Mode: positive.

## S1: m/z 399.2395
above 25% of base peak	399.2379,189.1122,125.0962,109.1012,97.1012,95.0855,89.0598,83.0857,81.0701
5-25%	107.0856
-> Composition C21H35O7+; not identified further. Possibly formed in the source. (p = 0.94). Elutes at 5.5 min.
Assigned peaks: 399.2379 precursor; 189.1122 C9H17O4+; 109.1012 C8H13+; 107.0856 C8H11+; 97.1012 C7H13+; 95.0855 C7H11+; 89.0598 C4H9O2+; 83.0857 C6H11+; 81.0701 C6H9+

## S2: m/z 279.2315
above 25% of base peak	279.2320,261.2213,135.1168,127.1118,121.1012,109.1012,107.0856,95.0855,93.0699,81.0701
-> Composition C18H31O2+; not identified further. Class: Fatty Acyls. (p = 1.00). Elutes at 5.6 min.
Assigned peaks: 279.2320 precursor; 261.2213 C18H29O+; 135.1168 C10H15+; 127.1118 C8H15O+; 109.1012 C8H13+; 107.0856 C8H11+; 95.0855 C7H11+; 93.0699 C7H9+; 81.0701 C6H9+

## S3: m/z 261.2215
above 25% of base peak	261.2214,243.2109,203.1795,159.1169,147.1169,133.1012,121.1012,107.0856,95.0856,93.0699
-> Composition C18H29O+; not identified further. (p = 1.00). Elutes at 5.5 min.
Assigned peaks: 261.2214 precursor; 243.2109 C18H27+; 203.1795 C15H23+; 159.1169 C12H15+; 147.1169 C11H15+; 133.1012 C10H13+; 107.0856 C8H11+; 95.0856 C7H11+; 93.0699 C7H9+

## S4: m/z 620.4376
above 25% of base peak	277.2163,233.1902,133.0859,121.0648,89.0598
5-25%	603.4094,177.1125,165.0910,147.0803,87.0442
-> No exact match. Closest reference: Nonoxynol-9, CCCCCCCCCc1ccc(OCCOCCOCCOCCOCCOCCOCCOCCOCCO)cc1 ([M+NH4]+ 634.4525), shifted by -14.0157 (-CH2). Ion C32H62NO10+, neutral C32H58O10. Reads as one CH2 fewer (demethylated form or lower homolog). The link is tentative. Elutes at 6.0 min.
Assigned peaks: 603.4094 C32H59O10+; 277.2163 C18H29O2+; 233.1902 C16H25O+; 177.1125 C8H17O4+; 165.0910 C10H13O2+; 147.0803 C10H11O+; 133.0859 C6H13O3+; 121.0648 C8H9O+; 89.0598 C4H9O2+; 87.0442 C4H7O2+

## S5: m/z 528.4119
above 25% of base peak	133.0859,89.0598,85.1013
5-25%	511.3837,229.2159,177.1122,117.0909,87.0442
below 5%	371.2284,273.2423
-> C26H58NO9+; most likely C26H54O9 as [M+NH4]+. No structure assigned. (p = 1.00). Elutes at 5.9 min.
Assigned peaks: 511.3837 C26H55O9+; 371.2284 C16H35O9+; 273.2423 C16H33O3+; 229.2159 C14H29O2+; 177.1122 C8H17O4+; 133.0859 C6H13O3+; 117.0909 C6H13O2+; 89.0598 C4H9O2+; 87.0442 C4H7O2+; 85.1013 C6H13+
Candidates for C26H54O9 [M+NH4]+, with the chance of each: CCCCCCCCCCOCCOCCOCCOCCOCCOCCOCCOCCO: 0.46; CC(C)CCCCCCCOCCOCCOCCOCCOCCOCCOCCOCCO: 0.05; none of these: 0.49

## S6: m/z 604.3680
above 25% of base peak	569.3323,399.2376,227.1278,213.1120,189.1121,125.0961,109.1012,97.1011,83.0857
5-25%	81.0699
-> C30H54NO11+; most likely C30H50O11 as [M+NH4]+. No structure assigned. (p = 0.98). Elutes at 5.4 min.
Assigned peaks: 569.3323 C30H49O10+; 399.2376 C21H35O7+; 227.1278 C12H19O4+; 213.1120 C11H17O4+; 189.1121 C9H17O4+; 109.1012 C8H13+; 97.1011 C7H13+; 83.0857 C6H11+; 81.0699 C6H9+

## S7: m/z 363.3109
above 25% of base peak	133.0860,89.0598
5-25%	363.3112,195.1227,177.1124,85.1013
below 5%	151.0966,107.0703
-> Composition C20H43O5+; not identified further. Class: Organooxygen compounds. (p = 1.00). Elutes at 5.5 min.
Assigned peaks: 363.3112 precursor; 195.1227 C8H19O5+; 151.0966 C6H15O4+; 107.0703 C4H11O3+; 85.1013 C6H13+

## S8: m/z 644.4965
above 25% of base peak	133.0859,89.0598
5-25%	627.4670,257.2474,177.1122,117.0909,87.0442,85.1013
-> Composition C32H70NO11+; not identified further. Class: Organooxygen compounds. (p = 0.99). Elutes at 6.0 min.
Assigned peaks: 627.4670 C32H67O11+; 257.2474 C16H33O2+; 177.1122 C8H17O4+; 133.0859 C6H13O3+; 117.0909 C6H13O2+; 89.0598 C4H9O2+; 87.0442 C4H7O2+; 85.1013 C6H13+

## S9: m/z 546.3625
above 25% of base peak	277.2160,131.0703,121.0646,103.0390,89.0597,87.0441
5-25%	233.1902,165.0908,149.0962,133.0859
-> C28H52NO9+; most likely C28H48O9 as [M+NH4]+. No structure assigned. Class: Benzene and substituted derivatives. (p = 0.98). Elutes at 6.0 min.
Assigned peaks: 277.2160 C18H29O2+; 233.1902 C16H25O+; 165.0908 C10H13O2+; 149.0962 C10H13O+; 133.0859 C6H13O3+; 131.0703 C6H11O3+; 121.0646 C8H9O+; 103.0390 C4H7O3+; 89.0597 C4H9O2+; 87.0441 C4H7O2+
Candidates for C28H48O9 [M+NH4]+, with the chance of each: CC(C)(C)CC(C)(C)c1ccc(OCCOCCOCCOCCOCCOCCOCC(=O)O)cc1 (in silico): 0.22; CCCCCCCCc1ccc(OCCOCCOCCOCCOCCOCCOCC(=O)O)cc1: 0.06; none of these: 0.72

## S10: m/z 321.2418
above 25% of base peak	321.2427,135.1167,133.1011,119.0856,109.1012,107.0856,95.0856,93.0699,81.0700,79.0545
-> Composition C20H33O3+; not identified further. (p = 1.00). Elutes at 5.3 min.
Assigned peaks: 321.2427 precursor; 135.1167 C10H15+; 133.1011 C10H13+; 119.0856 C9H11+; 109.1012 C8H13+; 107.0856 C8H11+; 95.0856 C7H11+; 93.0699 C7H9+; 81.0700 C6H9+; 79.0545 C6H7+

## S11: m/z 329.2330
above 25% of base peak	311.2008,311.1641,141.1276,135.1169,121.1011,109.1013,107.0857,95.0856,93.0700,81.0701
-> Tentative composition C18H33O5+. This ion alone may not settle the call. (p = 0.89). Elutes at 5.3 min.
Assigned peaks: 141.1276 C9H17O+; 135.1169 C10H15+; 109.1013 C8H13+; 107.0857 C8H11+; 95.0856 C7H11+; 93.0700 C7H9+; 81.0701 C6H9+

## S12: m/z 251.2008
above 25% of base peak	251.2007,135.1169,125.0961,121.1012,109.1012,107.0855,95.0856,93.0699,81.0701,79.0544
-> Composition C16H27O2+; not identified further. (p = 1.00). Elutes at 5.7 min.
Assigned peaks: 251.2007 precursor; 135.1169 C10H15+; 109.1012 C8H13+; 107.0855 C8H11+; 95.0856 C7H11+; 93.0699 C7H9+; 81.0701 C6H9+; 79.0544 C6H7+

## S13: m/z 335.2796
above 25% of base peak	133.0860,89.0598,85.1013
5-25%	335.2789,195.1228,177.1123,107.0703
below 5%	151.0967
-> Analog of Tetraethyleneglycol monobutyl ether (CCCCOCCOCCOCCOCCO); mass difference +84.0939, +C6H12. So [M+H]+ of C18H38O5. The link is tentative. Elutes at 5.9 min.
Assigned peaks: 335.2789 precursor; 195.1228 C8H19O5+; 151.0967 C6H15O4+; 107.0703 C4H11O3+

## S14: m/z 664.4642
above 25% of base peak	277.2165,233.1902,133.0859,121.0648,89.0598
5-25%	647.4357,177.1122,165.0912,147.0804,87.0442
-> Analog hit: Nonoxynol-9 | CCCCCCCCCc1ccc(OCCOCCOCCOCCOCCOCCOCCOCCOCCO)cc1 | [M+NH4]+ | delta +30.0106 | +CH2O. So [M+NH4]+ of C34H62O11. The formula is firmer than the structure. Elutes at 6.0 min.
Assigned peaks: 647.4357 C34H63O11+; 277.2165 C18H29O2+; 177.1122 C8H17O4+; 165.0912 C10H13O2+; 147.0804 C10H11O+; 133.0859 C6H13O3+; 121.0648 C8H9O+; 89.0598 C4H9O2+; 87.0442 C4H7O2+

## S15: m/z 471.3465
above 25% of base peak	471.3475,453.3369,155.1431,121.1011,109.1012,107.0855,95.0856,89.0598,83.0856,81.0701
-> C30H47O4+; most likely C30H46O4 as [M+H]+. No structure assigned. (p = 0.83). Elutes at 5.5 min.
Assigned peaks: 471.3475 precursor; 453.3369 C30H45O3+; 155.1431 C10H19O+; 109.1012 C8H13+; 107.0855 C8H11+; 95.0856 C7H11+; 83.0856 C6H11+; 81.0701 C6H9+
Candidates for C30H46O4 [M+H]+, with the chance of each: CC(C)C(=O)CCC(C)C1CCC2(C)C3=C(C(=O)CC12C)C1(C)CCC(O)C(C)(C)C1CC3=O: 0.11; 11-Keto-beta-boswellic acid, CC1CCC2(C)CCC3(C)C(=CC(=O)C4C5(C)CCC(O)C(C)(C(=O)O)C5CCC43C)C2C1C: 0.04; none of these: 0.85

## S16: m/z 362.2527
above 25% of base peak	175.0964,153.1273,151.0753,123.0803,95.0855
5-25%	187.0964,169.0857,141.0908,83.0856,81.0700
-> C18H36NO6+; most likely C18H32O6 as [M+NH4]+. No structure assigned. (p = 0.93). Elutes at 5.4 min.
Assigned peaks: 187.0964 C9H15O4+; 175.0964 C8H15O4+; 169.0857 C9H13O3+; 153.1273 C10H17O+; 151.0753 C9H11O2+; 141.0908 C8H13O2+; 95.0855 C7H11+; 83.0856 C6H11+; 81.0700 C6H9+

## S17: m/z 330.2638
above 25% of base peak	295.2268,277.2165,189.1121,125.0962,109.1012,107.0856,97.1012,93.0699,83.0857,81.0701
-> Composition C18H36NO4+; not identified further. (p = 1.00). Elutes at 6.1 min.
Assigned peaks: 295.2268 C18H31O3+; 277.2165 C18H29O2+; 189.1121 C9H17O4+; 109.1012 C8H13+; 107.0856 C8H11+; 97.1012 C7H13+; 93.0699 C7H9+; 83.0857 C6H11+; 81.0701 C6H9+

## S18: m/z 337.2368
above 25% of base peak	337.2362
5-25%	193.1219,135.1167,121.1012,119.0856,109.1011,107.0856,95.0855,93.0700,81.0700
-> Composition C20H33O4+; not identified further. (p = 1.00). Elutes at 5.6 min.
Assigned peaks: 337.2362 precursor; 193.1219 C12H17O2+; 135.1167 C10H15+; 119.0856 C9H11+; 109.1011 C8H13+; 107.0856 C8H11+; 95.0855 C7H11+; 93.0700 C7H9+; 81.0700 C6H9+

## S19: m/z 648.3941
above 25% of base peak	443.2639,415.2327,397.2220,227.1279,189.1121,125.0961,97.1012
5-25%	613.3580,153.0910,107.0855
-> C32H58NO12+; most likely C32H54O12 as [M+NH4]+. No structure assigned. (p = 0.92). Elutes at 6.0 min.
Assigned peaks: 613.3580 C32H53O11+; 443.2639 C23H39O8+; 415.2327 C21H35O8+; 397.2220 C21H33O7+; 227.1279 C12H19O4+; 189.1121 C9H17O4+; 153.0910 C9H13O2+; 107.0855 C8H11+; 97.1012 C7H13+

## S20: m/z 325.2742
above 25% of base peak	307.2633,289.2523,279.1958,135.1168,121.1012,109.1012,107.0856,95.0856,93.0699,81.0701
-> Composition C20H37O3+; not identified further. (p = 1.00). Elutes at 5.8 min.
Assigned peaks: 307.2633 C20H35O2+; 289.2523 C20H33O+; 135.1168 C10H15+; 109.1012 C8H13+; 107.0856 C8H11+; 95.0856 C7H11+; 93.0699 C7H9+; 81.0701 C6H9+

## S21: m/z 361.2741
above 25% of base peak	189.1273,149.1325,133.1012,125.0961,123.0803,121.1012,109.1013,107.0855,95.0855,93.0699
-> Composition C23H37O3+; not identified further. (p = 0.99). Elutes at 5.6 min.
Assigned peaks: 189.1273 C13H17O+; 149.1325 C11H17+; 133.1012 C10H13+; 109.1013 C8H13+; 107.0855 C8H11+; 95.0855 C7H11+; 93.0699 C7H9+

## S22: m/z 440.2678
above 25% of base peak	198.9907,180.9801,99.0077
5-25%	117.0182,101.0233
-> [M+NH4]+ of C20H38O7S. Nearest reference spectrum Docusate, CCCCC(CC)COC(=O)CC(C(=O)OCC(CC)CCCC)S(=O)(=O)O; the fit is partial, so an isomer is as likely. Elutes at 5.5 min.
Assigned peaks: 198.9907 C4H7O7S+; 180.9801 C4H5O6S+; 117.0182 C4H5O4+; 101.0233 C4H5O3+; 99.0077 C4H3O3+

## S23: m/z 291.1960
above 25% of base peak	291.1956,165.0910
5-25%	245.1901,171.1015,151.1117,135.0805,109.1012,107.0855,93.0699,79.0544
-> Composition C18H27O3+; not identified further. (p = 1.00). Elutes at 5.8 min.
Assigned peaks: 291.1956 precursor; 245.1901 C17H25O+; 171.1015 C9H15O3+; 165.0910 C10H13O2+; 151.1117 C10H15O+; 109.1012 C8H13+; 107.0855 C8H11+; 93.0699 C7H9+; 79.0544 C6H7+

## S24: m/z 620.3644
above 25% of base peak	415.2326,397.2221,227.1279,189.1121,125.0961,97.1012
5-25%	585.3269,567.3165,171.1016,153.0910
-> Tentative composition C30H54NO12+. Elutes at 5.2 min.
Assigned peaks: 585.3269 C30H49O11+; 567.3165 C30H47O10+; 415.2326 C21H35O8+; 397.2221 C21H33O7+; 227.1279 C12H19O4+; 189.1121 C9H17O4+; 171.1016 C9H15O3+; 153.0910 C9H13O2+; 97.1012 C7H13+

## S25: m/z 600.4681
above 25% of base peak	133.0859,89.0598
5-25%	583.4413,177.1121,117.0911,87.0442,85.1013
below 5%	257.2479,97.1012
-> Composition C30H66NO10+; not identified further. (p = 1.00). Elutes at 5.9 min.
Assigned peaks: 583.4413 C30H63O10+; 257.2479 C16H33O2+; 177.1121 C8H17O4+; 133.0859 C6H13O3+; 117.0911 C6H13O2+; 97.1012 C7H13+; 89.0598 C4H9O2+; 87.0442 C4H7O2+; 85.1013 C6H13+

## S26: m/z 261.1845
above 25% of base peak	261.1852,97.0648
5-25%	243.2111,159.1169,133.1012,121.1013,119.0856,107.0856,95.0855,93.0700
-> Composition C17H25O2+; not identified further. (p = 1.00). Elutes at 5.4 min.
Assigned peaks: 261.1852 precursor; 159.1169 C12H15+; 133.1012 C10H13+; 119.0856 C9H11+; 107.0856 C8H11+; 97.0648 C6H9O+; 95.0855 C7H11+; 93.0700 C7H9+

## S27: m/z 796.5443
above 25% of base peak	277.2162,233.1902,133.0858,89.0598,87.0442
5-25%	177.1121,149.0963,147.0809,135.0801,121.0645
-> C40H78NO14+; most likely C40H74O14 as [M+NH4]+. No structure assigned. (p = 0.94). Elutes at 6.0 min.
Assigned peaks: 277.2162 C18H29O2+; 233.1902 C16H25O+; 177.1121 C8H17O4+; 149.0963 C10H13O+; 147.0809 C10H11O+; 133.0858 C6H13O3+; 121.0645 C8H9O+; 89.0598 C4H9O2+; 87.0442 C4H7O2+
Candidates for C40H74O14 [M+NH4]+, with the chance of each: Triton X-100.13, CC(C)(C)CC(C)(C)c1ccc(OCCOCCOCCOCCOCCOCCOCCOCCOCCOCCOCCOCCOCCO)cc1: 0.48; CCCCCCCCc1ccc(OCCOCCOCCOCCOCCOCCOCCOCCOCCOCCOCCOCCOCCO)cc1: 0.15; none of these: 0.37

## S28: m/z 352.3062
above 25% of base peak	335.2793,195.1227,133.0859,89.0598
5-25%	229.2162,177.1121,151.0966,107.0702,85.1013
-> C18H42NO5+; most likely C18H38O5 as [M+NH4]+. No structure assigned. Class: Organooxygen compounds. (p = 0.99). Elutes at 5.9 min.
Assigned peaks: 335.2793 C18H39O5+; 195.1227 C8H19O5+; 151.0966 C6H15O4+; 107.0702 C4H11O3+; 85.1013 C6H13+
Candidates for C18H38O5 [M+NH4]+, with the chance of each: 2-[2-[2-(2-decoxyethoxy)ethoxy]ethoxy]ethanol, CCCCCCCCCCOCCOCCOCCOCCO: 0.37; 2-[2-[2-[2-(8-methylnonoxy)ethoxy]ethoxy]ethoxy]ethanol, CC(C)CCCCCCCOCCOCCOCCOCCO: 0.05; none of these: 0.58

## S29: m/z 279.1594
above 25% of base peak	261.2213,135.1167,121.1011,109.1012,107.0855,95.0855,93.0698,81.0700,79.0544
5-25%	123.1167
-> C16H23O4+; most likely C16H22O4 as [M+H]+. No structure assigned. (p = 0.91). Elutes at 5.7 min.
Assigned peaks: 135.1167 C10H15+; 123.1167 C9H15+; 109.1012 C8H13+; 107.0855 C8H11+; 95.0855 C7H11+; 93.0698 C7H9+; 81.0700 C6H9+; 79.0544 C6H7+

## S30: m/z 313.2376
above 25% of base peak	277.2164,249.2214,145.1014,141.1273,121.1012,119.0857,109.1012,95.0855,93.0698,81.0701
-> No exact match. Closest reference: 8-hydroxy-8-(3-octyloxiran-2-yl)octanoic acid, CCCCCCCCC1OC1C(O)CCCCCCC(=O)O ([M+H]+ 315.2530), shifted by -2.0157 (-H2). Ion C18H33O4+, neutral C18H32O4. Treat the relationship as a lead only. Elutes at 5.8 min.
Assigned peaks: 277.2164 C18H29O2+; 249.2214 C17H29O+; 145.1014 C11H13+; 141.1273 C9H17O+; 119.0857 C9H11+; 109.1012 C8H13+; 95.0855 C7H11+; 93.0698 C7H9+; 81.0701 C6H9+

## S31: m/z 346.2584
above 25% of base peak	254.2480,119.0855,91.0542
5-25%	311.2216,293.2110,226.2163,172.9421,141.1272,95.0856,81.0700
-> Composition C18H36NO5+; not identified further. (p = 0.96). Elutes at 5.4 min.
Assigned peaks: 311.2216 C18H31O4+; 293.2110 C18H29O3+; 254.2480 C16H32NO+; 226.2163 C14H28NO+; 141.1272 C9H17O+; 119.0855 C9H11+; 95.0856 C7H11+; 91.0542 C7H7+; 81.0700 C6H9+

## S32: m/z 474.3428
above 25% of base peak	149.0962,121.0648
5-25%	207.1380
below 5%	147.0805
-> Formula only (level 4): ion C25H48NO7+; adduct uncertain. Elutes at 5.9 min.
Assigned peaks: 207.1380 C13H19O2+; 149.0962 C10H13O+; 147.0805 C10H11O+; 121.0648 C8H9O+

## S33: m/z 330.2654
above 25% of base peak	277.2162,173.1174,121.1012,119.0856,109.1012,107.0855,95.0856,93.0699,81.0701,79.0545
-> Composition C18H36NO4+; not identified further. (p = 1.00). Elutes at 5.2 min.
Assigned peaks: 277.2162 C18H29O2+; 173.1174 C9H17O3+; 119.0856 C9H11+; 109.1012 C8H13+; 107.0855 C8H11+; 95.0856 C7H11+; 93.0699 C7H9+; 81.0701 C6H9+; 79.0545 C6H7+

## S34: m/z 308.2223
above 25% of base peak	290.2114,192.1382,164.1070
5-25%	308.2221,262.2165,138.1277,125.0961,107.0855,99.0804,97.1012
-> C18H30NO3+; most likely C18H29NO3 as [M+H]+. No structure assigned. (p = 0.99). Elutes at 5.7 min.
Assigned peaks: 308.2221 precursor; 290.2114 C18H28NO2+; 262.2165 C17H28NO+; 192.1382 C12H18NO+; 164.1070 C10H14NO+; 138.1277 C9H16N+; 107.0855 C8H11+; 99.0804 C6H11O+; 97.1012 C7H13+
Candidates for C18H29NO3 [M+H]+, with the chance of each: CCCCCc1ccc(C(=O)CCCCCCCC(=O)O)[nH]1 (in silico): 0.19; none of these: 0.81

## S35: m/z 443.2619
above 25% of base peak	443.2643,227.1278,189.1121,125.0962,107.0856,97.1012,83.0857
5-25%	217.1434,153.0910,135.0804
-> Composition C23H39O8+; not identified further. (p = 0.94). Elutes at 5.2 min.
Assigned peaks: 443.2643 precursor; 227.1278 C12H19O4+; 217.1434 C11H21O4+; 189.1121 C9H17O4+; 153.0910 C9H13O2+; 107.0856 C8H11+; 97.1012 C7H13+; 83.0857 C6H11+

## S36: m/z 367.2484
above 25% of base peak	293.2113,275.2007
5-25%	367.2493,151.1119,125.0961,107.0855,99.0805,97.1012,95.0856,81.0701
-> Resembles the [M+H-H2O]+ spectrum of FA 18:2;O3 (m/z 311.2217); the precursor differs by +C3H4O. Ion formula C21H35O5+. Treat the relationship as a lead only. Elutes at 5.3 min.
Assigned peaks: 367.2493 precursor; 293.2113 C18H29O3+; 275.2007 C18H27O2+; 151.1119 C10H15O+; 107.0855 C8H11+; 97.1012 C7H13+; 95.0856 C7H11+; 81.0701 C6H9+

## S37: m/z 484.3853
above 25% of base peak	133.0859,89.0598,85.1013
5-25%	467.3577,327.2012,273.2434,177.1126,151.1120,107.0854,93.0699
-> C24H54NO8+; most likely C24H50O8 as [M+NH4]+. No structure assigned. (p = 0.98). Elutes at 5.9 min.
Assigned peaks: 467.3577 C24H51O8+; 327.2012 C14H31O8+; 177.1126 C8H17O4+; 151.1120 C10H15O+; 133.0859 C6H13O3+; 107.0854 C8H11+; 93.0699 C7H9+; 89.0598 C4H9O2+; 85.1013 C6H13+
Candidates for C24H50O8 [M+NH4]+, with the chance of each: CCCCCCCCCCOCCOCCOCCOCCOCCOCCOCCO: 0.50; none of these: 0.50

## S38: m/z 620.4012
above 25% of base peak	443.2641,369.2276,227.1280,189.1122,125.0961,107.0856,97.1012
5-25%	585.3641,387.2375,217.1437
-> C31H58NO11+; most likely C31H54O11 as [M+NH4]+. No structure assigned. (p = 1.00). Elutes at 5.9 min.
Assigned peaks: 585.3641 C31H53O10+; 443.2641 C23H39O8+; 387.2375 C20H35O7+; 369.2276 C20H33O6+; 227.1280 C12H19O4+; 217.1437 C11H21O4+; 189.1122 C9H17O4+; 107.0856 C8H11+; 97.1012 C7H13+

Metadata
Source given for the study: Homo sapiens
Acquired on: Q Exactive
Preparation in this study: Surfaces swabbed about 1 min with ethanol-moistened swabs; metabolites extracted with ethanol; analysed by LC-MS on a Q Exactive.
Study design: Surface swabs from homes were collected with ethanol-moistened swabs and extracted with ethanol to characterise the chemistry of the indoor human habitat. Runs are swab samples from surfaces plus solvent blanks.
Setting: house
Material: surface swab
Extract: ethanol
Study: Homechem LCMS data
Tags: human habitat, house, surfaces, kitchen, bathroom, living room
